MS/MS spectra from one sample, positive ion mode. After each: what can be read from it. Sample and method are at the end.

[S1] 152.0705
79.0545 6 C6H7+ loss of C2H3NO2
107.0489 10 C7H7O+ loss of CH3NO
107.9598 3
109.0506 4
110.0347 13
124.0756 100 C7H10NO+ loss of CO
124.1120 9
128.0452 14
128.9863 2
134.0598 12 C8H8NO+ loss of H2O
135.0298 8
152.0701 87 precursor
Call: Composition C8H10NO2+; not identified further. Possibly formed in the source. (p = 0.99). RT 29 s.

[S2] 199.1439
52.0807 4
64.9343 6
72.0810 66 C4H10N+
84.9527 6
86.0965 29 C5H12N+
137.1071 14 C8H13N2+ loss of C2H6O2
148.0273 6
151.1232 20 C9H15N2+ loss of CH4O2
153.1021 9 C8H13N2O+ loss of C2H6O
171.1491 11 C9H19N2O+ loss of CO
181.0973 10
181.1329 33 C10H17N2O+ loss of H2O
199.1438 100 precursor
Call: Composition C10H19N2O2+; not identified further. (p = 0.98). RT 31 s.

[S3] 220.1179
72.0446 9 C3H6NO+
85.0648 7 C5H9O+
90.0550 100 C3H8NO2+
95.0493 5 C6H7O+
98.0236 6 C4H4NO2+
103.0753 10 C5H11O2+ (piece *C(O)C(C)(C)CO)
116.0341 16 C4H6NO3+ (piece *C(=O)NCCC(=O)O)
124.0757 12 C7H10NO+ loss of C2H8O4
142.0864 7 C7H12NO2+ loss of C2H6O3
146.0809 17
184.0968 24 C9H14NO3+ loss of 2 H2O
202.1073 31 C9H16NO4+ loss of H2O
202.1435 35
220.1172 25 precursor
Call: pantothenic acid, C9H17NO5, [M+H]+, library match (level 2). SMILES CC(C)(CO)C(O)C(=O)NCCC(=O)O. RT 31 s.

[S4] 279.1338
70.0654 36 C4H8N+ pyrrolinium (proline/pyrrolidine immonium)
74.0602 3
86.0963 3 C5H12N+
91.0543 5 C7H7+ benzyl/tropylium
114.0549 4 C5H8NO2+ (piece *N1CCCC1C(=O)O)
116.0705 97 C5H10NO2+ (piece *N1CCCC1C(=O)O)
119.0491 7 C8H7O+
120.0808 9 C8H10N+ phenylalanine immonium
132.0656 8
136.0756 100 C8H10NO+ tyrosine immonium
147.0438 3 C9H7O2+
215.1385 4
268.1404 3
279.1343 20 precursor
Call: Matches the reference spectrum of tyrosyl-proline. Formula C14H18N2O4, ion [M+H]+, structure NC(Cc1ccc(O)cc1)C(=O)N1CCCC1C(=O)O. RT 32 s.

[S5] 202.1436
84.9597 33
88.0393 12 C3H6NO2+
100.0756 22 C5H10NO+
101.0595 12 C5H9O2+
102.0919 14 C5H12NO+
112.0755 13 C6H10NO+ loss of C4H10O2
130.0860 17 C6H12NO2+ loss of C4H8O
146.0811 47 C6H12NO3+ loss of C4H8
156.1382 38 C9H18NO+ loss of CH2O2
174.0432 12
174.0567 16
184.0966 11
184.1329 27 C10H18NO2+ loss of H2O
202.1436 100 precursor
Call: Likely formula C10H19NO3 ([M+H]+, ion C10H20NO3+). (p = 0.92). RT 33 s.
Chance of each structure for C10H19NO3 [M+H]+: CC(=O)CC(C)NC(C(=O)O)C(C)C (0.39); 1-boc-4-piperidinol, CC(C)(C)OC(=O)N1CCC(O)CC1 (0.03); not listed (0.58)

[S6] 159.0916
55.9349 14
70.0653 9 C4H8N+ loss of C6H3N
88.9686 5
113.0707 4
113.1073 11
125.9611 6
128.9508 15
130.0651 11 C9H8N+ loss of CH3N
132.0807 53 C9H10N+ loss of HCN
135.9456 8
142.0652 13 C10H8N+ loss of NH3
146.9612 13
153.9559 6
159.0917 100 precursor
Call: Composition C10H11N2+; not identified further. (p = 1.00). RT 34 s.
Chance of each structure for C10H12N2O [M+H-H2O]+: 2-amino-1-(1H-indol-3-yl)ethanol, NCC(O)c1c[nH]c2ccccc12 (0.11); not listed (0.89)

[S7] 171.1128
56.9653 4
72.0446 3
72.0811 7 C4H10N+ loss of C4H5NO2
84.0809 26 C5H10N+ loss of C3H5NO2
86.0965 20 C5H12N+ loss of C3H3NO2
115.0864 3
125.1073 3
129.1021 100 C6H13N2O+ loss of C2H2O
143.1178 8 C7H15N2O+ loss of CO
153.1024 5 C8H13N2O+ loss of H2O
161.0127 4
171.1134 10 precursor
Call: Composition C8H15N2O2+; not identified further. Class: Carboxylic acids and derivatives. (p = 1.00). RT 35 s.

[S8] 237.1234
69.0701 3
72.0810 8 C4H10N+
94.0651 4 C6H8N+
107.0492 4
120.0807 100 C8H10N+
123.0554 19 C6H7N2O+
136.0758 9 C8H10NO+
146.0600 20 C9H8NO+ loss of C3H9NO2
174.0545 8 C10H8NO2+ loss of C2H9NO
192.0651 6 C10H10NO3+ loss of C2H7N
202.0497 4
219.0734 3
220.1328 16
237.1232 37 precursor
Call: Likely formula C12H16N2O3 ([M+H]+, ion C12H17N2O3+). (p = 0.91). RT 36 s.

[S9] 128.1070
55.0547 8 C4H7+ loss of C3H7NO
56.9652 9
58.0656 5 C3H8N+ loss of C4H6O
60.0448 14 C2H6NO+ loss of C5H8
69.0701 49 C5H9+ loss of C2H5NO
72.0445 23 C3H6NO+ loss of C4H8
82.0653 51 C5H8N+ loss of C2H6O
83.0856 5 C6H11+ loss of CH3NO
85.0067 4
86.0966 55 C5H12N+ loss of C2H2O
100.0242 5
100.0757 16 C5H10NO+ loss of C2H4
105.0031 12
128.1071 100 precursor
Call: Composition C7H14NO+; not identified further. (p = 0.99). RT 36 s.

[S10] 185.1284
72.0810 14 C4H10N+
86.0964 30 C5H12N+ loss of C4H5NO2
98.0600 8 C5H8NO+ loss of C4H9NO
100.0757 6 C5H10NO+ loss of C4H7NO
125.1073 20 C7H13N2+ loss of C2H4O2
126.0913 100 C7H12NO+ loss of C2H5NO
143.1173 12 C7H15N2O+ loss of C2H2O
180.9600 2
185.1283 25 precursor
Call: Composition C9H17N2O2+; not identified further. (p = 1.00). RT 37 s.

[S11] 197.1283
59.0735 2
70.0655 6 C4H8N+
83.0258 2
84.0445 12 C4H6NO+
84.0803 3
86.0964 15 C5H12N+
137.1073 35 C8H13N2+ loss of C2H4O2
151.1224 4 C9H15N2+ loss of CH2O2
179.1178 85 C10H15N2O+ loss of H2O
197.1283 100 precursor
Call: Likely formula C10H16N2O2 ([M+H]+, ion C10H17N2O2+). (p = 0.87). RT 38 s.
Chance of each structure for C10H16N2O2 [M+H]+: Fasoracetam, O=C1CCC(C(=O)N2CCCCC2)N1 (0.38); not listed (0.62)

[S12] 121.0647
53.0392 2 C4H5+ loss of C4H4O
77.0386 1
84.9598 1
91.0542 27 C7H7+ loss of CH2O
93.0699 45 C7H9+ loss of CO
94.0731 1
95.0491 14 C6H7O+ loss of C2H2
103.0542 39 C8H7+ loss of H2O
104.0574 4
105.0447 4
121.0647 100 precursor
Call: Composition C8H9O+; not identified further. (p = 1.00). RT 39 s.

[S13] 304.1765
60.0560 4
70.0653 3
91.0541 2
98.0600 10 C5H8NO+
110.0712 4 C5H8N3+
120.0808 6 C8H10N+
156.0762 3
175.0866 3
200.1058 5
217.1335 31 C13H17N2O+ loss of C2H5N3O
244.1442 7 C14H18N3O+ loss of CH4N2O
245.1284 100 C14H17N2O2+ loss of CH5N3
287.1499 14 C15H19N4O2+ loss of NH3
304.1765 99 precursor
Call: Likely formula C15H21N5O2 ([M+H]+, ion C15H22N5O2+). Class: Carboxylic acids and derivatives. (p = 0.97). RT 39 s.
Chance of each structure for C15H21N5O2 [M+H]+: N=C(N)NCCCC1NC(=O)C(Cc2ccccc2)NC1=O (0.63); not listed (0.37)

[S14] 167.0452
84.9597 8
94.0287 3
102.9702 2
104.0131 3
112.0392 2
121.0395 2
121.0842 13
140.0341 100 C6H6NO3+ loss of HCN
167.0450 83 precursor
Call: Likely formula C7H6N2O3 ([M+H]+, ion C7H7N2O3+). Class: Pyridines and derivatives. (p = 0.98). RT 40 s.
Chance of each structure for C7H6N2O3 [M+H]+: 6-carbamoylpyridine-2-carboxylic acid, NC(=O)c1cccc(C(=O)O)n1 (0.12); 2-carbamoylpyridine-4-carboxylic acid, NC(=O)c1cc(C(=O)O)ccn1 (0.08); not listed (0.80)

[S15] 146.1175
55.0547 15 C4H7+ loss of C3H9NO2
76.0758 3
83.0857 40 C6H11+ loss of CH5NO2
86.0965 7 C5H12N+ loss of C2H4O2
87.0441 8 C4H7O2+ loss of C3H9N
91.0541 5
100.1121 100 C6H14N+ loss of CH2O2
105.0698 14
117.0571 4
118.0652 21
122.0190 8
123.0225 6
128.0495 67
146.1177 14 precursor
Call: Composition C7H16NO2+; not identified further. (p = 1.00). RT 41 s.

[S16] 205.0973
62.0840 2
118.0650 10 C8H8N+ loss of C3H5NO2
118.0722 2
132.0807 8 C9H10N+ loss of C2H3NO2
144.0811 17 C10H10N+ loss of CH3NO2
146.0600 96 C9H8NO+ loss of C2H5NO
155.0957 2
158.8429 2
159.0920 13 C10H11N2+ loss of CH2O2
170.0596 6 C11H8NO+ loss of H2O + NH3
187.0864 4
188.0705 100 C11H10NO2+ loss of NH3
205.0971 7 precursor
Call: C11H12N2O2, seen as [M+H]+. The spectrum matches Tryptophan, NC(Cc1c[nH]c2ccccc12)C(=O)O (MSI level 2). Alternative with the same formula: O=C(O)CNCc1c[nH]c2ccccc12. RT 47 s.

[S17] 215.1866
57.0704 9 C4H9+
70.0656 6 C4H8N+
72.0812 11 C4H10N+
84.9597 21
86.0965 16 C5H12N+
114.1025 30 C5H12N3+
115.0864 12 C5H11N2O+
155.1538 26 C9H19N2+ loss of CH4N2O
156.1383 84 C9H18NO+ loss of CH5N3
158.9280 8
173.1648 7 C9H21N2O+ loss of CH2N2
176.9386 15
198.1599 55 C10H20N3O+ loss of NH3
215.1866 100 precursor
Call: Likely formula C10H22N4O ([M+H]+, ion C10H23N4O+). (p = 0.97). RT 49 s.
Chance of each structure for C10H22N4O [M+H]+: CC(C)CC(=O)NCCCCNC(=N)N (in silico) (0.10); N-[4-(diaminomethylideneamino)butyl]pentanamide, CCCCC(=O)NCCCCNC(=N)N (in silico) (0.03); not listed (0.87)

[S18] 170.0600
52.9520 1
63.0046 1
115.0542 11 C9H7+ loss of C2HNO
142.0652 17 C10H8N+ loss of CO
152.0701 1
170.0600 100 precursor
Call: Composition C11H8NO+; not identified further. (p = 1.00). RT 50 s.
Chance of each structure for C11H9NO2 [M+H-H2O]+: Indoleacrylic acid, O=C(O)C=Cc1c[nH]c2ccccc12 (0.30); 3-amino-2-naphthoic acid, Nc1cc2ccccc2cc1C(=O)O (0.07); not listed (0.63)

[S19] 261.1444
58.9635 3
84.0445 27 C4H6NO+
86.0965 100 C5H12N+
130.0500 11 C5H8NO3+
132.1019 51 C6H14NO2+
172.1373 4
181.9715 3
198.1121 17 C10H16NO3+ loss of CH5NO2
213.1967 3
244.1179 14 C11H18NO5+ loss of NH3
261.1477 7
Call: [M+H]+, C11H20N2O5, CC(C)CC(NC(=O)CCC(N)C(=O)O)C(=O)O, gamma-Glutamylleucine [level 2] No standard was run, so an isomer is possible. RT 57 s.

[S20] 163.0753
105.0335 100 C7H5O+ loss of C3H6O
116.9657 2
139.9822 5
146.0963 2
163.0751 24 precursor
Call: Likely formula C10H10O2 ([M+H]+, ion C10H11O2+). (p = 0.91). RT 58 s.
Chance of each structure for C10H10O2 [M+H]+: Allyl benzoate, C=CCOC(=O)c1ccccc1 (0.31); Benzoylacetone, CC(=O)CC(=O)c1ccccc1 (0.21); 1-(7-methoxycyclohepta-1,3,4,6-tetraen-1-yl)ethanone, COC1=CC=C=CC=C1C(C)=O (0.10); not listed (0.38)

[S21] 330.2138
60.0561 10
70.0654 27 C4H8N+
86.0965 30 C5H12N+
112.0868 10 C5H10N3+
114.1025 10 C5H12N3+
115.0867 6 C5H11N2O+
116.0706 24 C5H10NO2+
128.1070 48 C7H14NO+
130.0973 4 C5H12N3O+
156.1021 11 C8H14NO2+
158.0925 36 C6H12N3O2+
168.0700 4
175.1189 84 C6H15N4O2+
330.2137 100 precursor
Call: Likely formula C14H27N5O4 ([M+H]+, ion C14H28N5O4+). (p = 0.99). RT 59 s.

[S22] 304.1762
60.0561 5
98.0599 10 C5H8NO+
100.1058 4
120.0807 6 C8H10N+
145.0969 7 C6H13N2O2+
173.0925 4
200.1067 5 C13H14NO+
217.1341 29 C13H17N2O+ loss of C2H5N3O
244.1438 6 C14H18N3O+ loss of CH4N2O
245.1283 100 C14H17N2O2+ loss of CH5N3
287.1500 13 C15H19N4O2+ loss of NH3
296.8719 5
304.1764 95 precursor
Call: Likely formula C15H21N5O2 ([M+H]+, ion C15H22N5O2+). Class: Carboxylic acids and derivatives. (p = 0.95). RT 61 s.
Chance of each structure for C15H21N5O2 [M+H]+: N=C(N)NCCCC1NC(=O)C(Cc2ccccc2)NC1=O (0.61); not listed (0.39)

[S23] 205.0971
118.0648 12 C8H8N+ loss of C3H5NO2
132.0805 8 C9H10N+ loss of C2H3NO2
144.0806 15 C10H10N+ loss of CH3NO2
146.0599 91 C9H8NO+ loss of C2H5NO
159.0915 7 C10H11N2+ loss of CH2O2
170.0602 5 C11H8NO+ loss of H2O + NH3
188.0704 100 C11H10NO2+ loss of NH3
205.0958 3 precursor
Call: Neutral formula C11H12N2O2 ([M+H]+); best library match Tryptophan, SMILES NC(Cc1c[nH]c2ccccc12)C(=O)O. Ambiguous: O=C(O)CNCc1c[nH]c2ccccc12 fits too. RT 70 s.

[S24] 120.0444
65.0389 13 C5H5+ loss of C2HNO
78.9972 3
92.0495 88 C6H6N+ loss of CO
97.0076 24
103.0539 3
110.0600 2
120.0444 100 precursor
Call: Best structure, with high confidence: 2-Aminobenzoic acid, Nc1ccccc1C(=O)O (C7H7NO2, [M+H-H2O]+). (p = 0.90). RT 114 s.
Chance of each structure for C7H7NO2 [M+H-H2O]+: 2-Aminobenzoic acid, Nc1ccccc1C(=O)O (0.90); not listed (0.10)

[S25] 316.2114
72.0810 5 C4H10N+
81.0699 8 C6H9+
86.0964 8 C5H12N+
102.0914 100 C5H12NO+
115.0393 6 C5H7O3+
123.1167 22 C9H15+
130.0657 5 C9H8N+
136.9286 3
294.1006 3
301.9837 3
316.2114 50 precursor
Call: Likely formula C16H29NO5 ([M+H]+, ion C16H30NO5+). (p = 0.95). RT 117 s.
Chance of each structure for C16H29NO5 [M+H]+: COC(=O)CCC(=O)OCCN1C(C)(C)CC(O)CC1(C)C (0.10); CC1(C)CC(OC(=O)CCCC(=O)O)CC(C)(C)N1CCO (in silico) (0.04); COC(=O)CCC(=O)OC1CC(C)(C)N(CCO)C(C)(C)C1 (in silico) (0.04); not listed (0.82)

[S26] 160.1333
55.0547 18 C4H7+
60.0449 4
72.0810 6 C4H10N+ loss of C4H8O2
72.9375 4
83.0856 21 C6H11+ loss of C2H7NO2
100.1120 20 C6H14N+ loss of C2H4O2
113.9635 8
114.1278 7 C7H16N+ loss of CH2O2
118.0648 5
118.1225 100 C6H16NO+ loss of C2H2O
131.9740 8
132.0805 6
142.1228 7 C8H16NO+ loss of H2O
160.1329 20 precursor
Call: Composition C8H18NO2+; not identified further. (p = 1.00). RT 126 s.

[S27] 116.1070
56.9653 5
57.0340 4 C3H5O+ loss of C3H9N
57.0704 22 C4H9+ loss of C2H5NO
57.9352 2
70.0654 34 C4H8N+ loss of C2H6O
71.0859 5 C5H11+ loss of CH3NO
72.9375 2
74.0603 36 C3H8NO+ loss of C3H6
74.9378 11
81.0700 23 C6H9+ loss of H2O + NH3
92.9483 7
100.0757 10 C5H10NO+ loss of CH4
110.9588 2
116.1069 100 precursor
Call: Composition C6H14NO+; not identified further. (p = 1.00). RT 130 s.

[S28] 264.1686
116.0704 11 C5H10NO2+
117.0736 6
120.0806 8 C8H10N+
121.0840 11
151.9158 2
264.1681 100 precursor
Call: Composition C12H23N3NaO2+; not identified further. Another ion of the same compound would help confirm this. (p = 0.96). RT 131 s.

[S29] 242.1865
84.0808 13 C5H10N+
86.0965 18 C5H12N+
129.1022 100 C6H13N2O+
242.1882 3 precursor
Call: Composition C12H24N3O2+; not identified further. Class: Carboxylic acids and derivatives. (p = 0.98). RT 132 s.
Chance of each structure: isoleucyl-lysine, CCC(C)C(N)C(=O)NC(CCCCN)C(=O)O as [M+H-H2O]+ (0.09); 3-(4-aminobutyl)-6-(2-methylpropyl)piperazine-2,5-dione, CC(C)CC1NC(=O)C(CCCCN)NC1=O as [M+H]+ (0.08); not listed (0.83)

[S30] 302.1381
70.0654 7
72.0811 22
86.0965 22
124.0870 12
143.1176 24
157.1331 11
170.0920 6
171.1124 7
221.0963 15 C16H13O+ loss of CH7NO3
225.0910 46 C15H13O2+ loss of C2H7NO2
239.1065 10 C16H15O2+ loss of CH5NO2
267.1018 26 C17H15O3+ loss of H2O + NH3
285.1120 100 C17H17O4+ loss of NH3
302.1381 17 precursor
Call: Composition C17H20NO4+; not identified further. (p = 0.98). RT 132 s.

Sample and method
Source given for the study: environmental samples
Instrument: Q Exactive
Preparation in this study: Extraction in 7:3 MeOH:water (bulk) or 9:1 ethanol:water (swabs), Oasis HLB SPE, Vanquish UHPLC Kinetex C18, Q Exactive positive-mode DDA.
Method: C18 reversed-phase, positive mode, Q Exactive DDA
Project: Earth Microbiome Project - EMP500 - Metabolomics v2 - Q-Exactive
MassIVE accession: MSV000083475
